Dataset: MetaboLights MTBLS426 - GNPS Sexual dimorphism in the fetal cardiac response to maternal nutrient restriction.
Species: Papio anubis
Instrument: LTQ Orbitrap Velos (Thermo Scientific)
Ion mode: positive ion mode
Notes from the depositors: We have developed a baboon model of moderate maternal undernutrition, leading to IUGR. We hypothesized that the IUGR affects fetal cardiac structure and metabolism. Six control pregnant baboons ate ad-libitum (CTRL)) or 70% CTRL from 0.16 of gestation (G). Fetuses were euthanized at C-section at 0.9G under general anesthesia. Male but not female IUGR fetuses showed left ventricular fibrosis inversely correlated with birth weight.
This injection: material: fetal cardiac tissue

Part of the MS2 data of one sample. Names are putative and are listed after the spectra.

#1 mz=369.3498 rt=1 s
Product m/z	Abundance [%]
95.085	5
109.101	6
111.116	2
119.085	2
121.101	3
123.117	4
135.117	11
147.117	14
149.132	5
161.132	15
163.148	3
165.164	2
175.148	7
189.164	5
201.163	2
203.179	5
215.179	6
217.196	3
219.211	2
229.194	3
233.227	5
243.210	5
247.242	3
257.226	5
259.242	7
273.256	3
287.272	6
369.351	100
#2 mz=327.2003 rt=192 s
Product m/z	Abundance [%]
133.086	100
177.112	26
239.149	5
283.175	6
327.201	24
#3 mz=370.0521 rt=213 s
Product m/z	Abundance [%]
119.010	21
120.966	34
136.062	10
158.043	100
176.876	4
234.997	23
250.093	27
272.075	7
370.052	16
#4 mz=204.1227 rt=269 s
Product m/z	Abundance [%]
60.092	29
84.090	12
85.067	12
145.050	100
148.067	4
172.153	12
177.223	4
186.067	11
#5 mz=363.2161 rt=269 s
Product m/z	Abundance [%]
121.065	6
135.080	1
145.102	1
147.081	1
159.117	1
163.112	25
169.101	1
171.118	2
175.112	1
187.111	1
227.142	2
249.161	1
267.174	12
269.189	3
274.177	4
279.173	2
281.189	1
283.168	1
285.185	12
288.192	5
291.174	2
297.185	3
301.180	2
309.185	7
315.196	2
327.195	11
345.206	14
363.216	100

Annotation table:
1 (369.3498): Ion formula C27H45+; adduct and structure open. Likely class: Steroids and steroid derivatives.
Peak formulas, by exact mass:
  95.085 = C7H11+
  109.101 = C8H13+
  111.116 = C8H15+
  119.085 = C9H11+
  121.101 = C9H13+
  123.117 = C9H15+
  135.117 = C10H15+
  147.117 = C11H15+
  149.132 = C11H17+
  161.132 = C12H17+
  163.148 = C12H19+
  165.164 = C12H21+
  175.148 = C13H19+
  189.164 = C14H21+
  201.163 = C15H21+
  203.179 = C15H23+
  215.179 = C16H23+
  217.196 = C16H25+
  219.211 = C16H27+
  229.194 = C17H25+
  233.227 = C17H29+
  243.210 = C18H27+
  247.242 = C18H31+
  257.226 = C19H29+
  259.242 = C19H31+
  273.256 = C20H33+ (loss of C7H12)
  287.272 = C21H35+ (loss of C6H10)
  369.351 = C27H45+ precursor
2 (327.2003): Best structure, with high confidence: heptaethylene glycol, OCCOCCOCCOCCOCCOCCOCCO (C14H30O8, [M+H]+). Likely class: Organooxygen compounds.
Ranked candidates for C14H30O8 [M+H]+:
  heptaethylene glycol, OCCOCCOCCOCCOCCOCCOCCO 0.93
  something else 0.07
Peak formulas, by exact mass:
  133.086 = C6H13O3+ from *CCOCCOCCO
  177.112 = C8H17O4+ from *CCOCCOCCOCCO
  239.149 = C10H23O6+ from *OCCOCCOCCOCCOCCO
  283.175 = C12H27O7+ (loss of C2H4O)
  327.201 = C14H31O8+ precursor
3 (370.0521): C10H14N5O7P, seen as [M+Na]+. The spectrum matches adenosine 5'-monophosphate, Nc1ncnc2c1ncn2C1OC(COP(=O)(O)O)C(O)C1O (MSI level 2).
Peak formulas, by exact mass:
  119.010 = C5H4NaO2+
  136.062 = C5H6N5+ protonated adenine
  158.043 = C5H5N5Na+
  370.052 = C10H14N5NaO7P+ precursor
4 (204.1227): Ion formula C9H18NO4+; adduct and structure open.
Peak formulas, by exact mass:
  145.050 = C6H9O4+ (loss of C3H9N)
5 (363.2161): Ion formula C21H31O5+; adduct and structure open. Likely class: Steroids and steroid derivatives.
Peak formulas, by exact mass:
  121.065 = C8H9O+
  135.080 = C9H11O+
  145.102 = C11H13+
  147.081 = C10H11O+
  159.117 = C12H15+
  163.112 = C11H15O+
  169.101 = C13H13+
  171.118 = C13H15+
  175.112 = C12H15O+
  187.111 = C13H15O+
  227.142 = C16H19O+
  267.174 = C19H23O+ (loss of C2H8O4)
  269.189 = C19H25O+ (loss of C2H6O4)
  279.173 = C20H23O+ (loss of CH8O4)
  281.189 = C20H25O+ (loss of CH6O4)
  285.185 = C19H25O2+ (loss of C2H6O3)
  291.174 = C21H23O+ (loss of H8O4)
  297.185 = C20H25O2+ (loss of CH6O3)
  301.180 = C19H25O3+ (loss of C2H6O2)
  309.185 = C21H25O2+ (loss of 3 H2O)
  315.196 = C20H27O3+ (loss of CH4O2)
  327.195 = C21H27O3+ (loss of 2 H2O)
  345.206 = C21H29O4+ (loss of H2O)
  363.216 = C21H31O5+ precursor
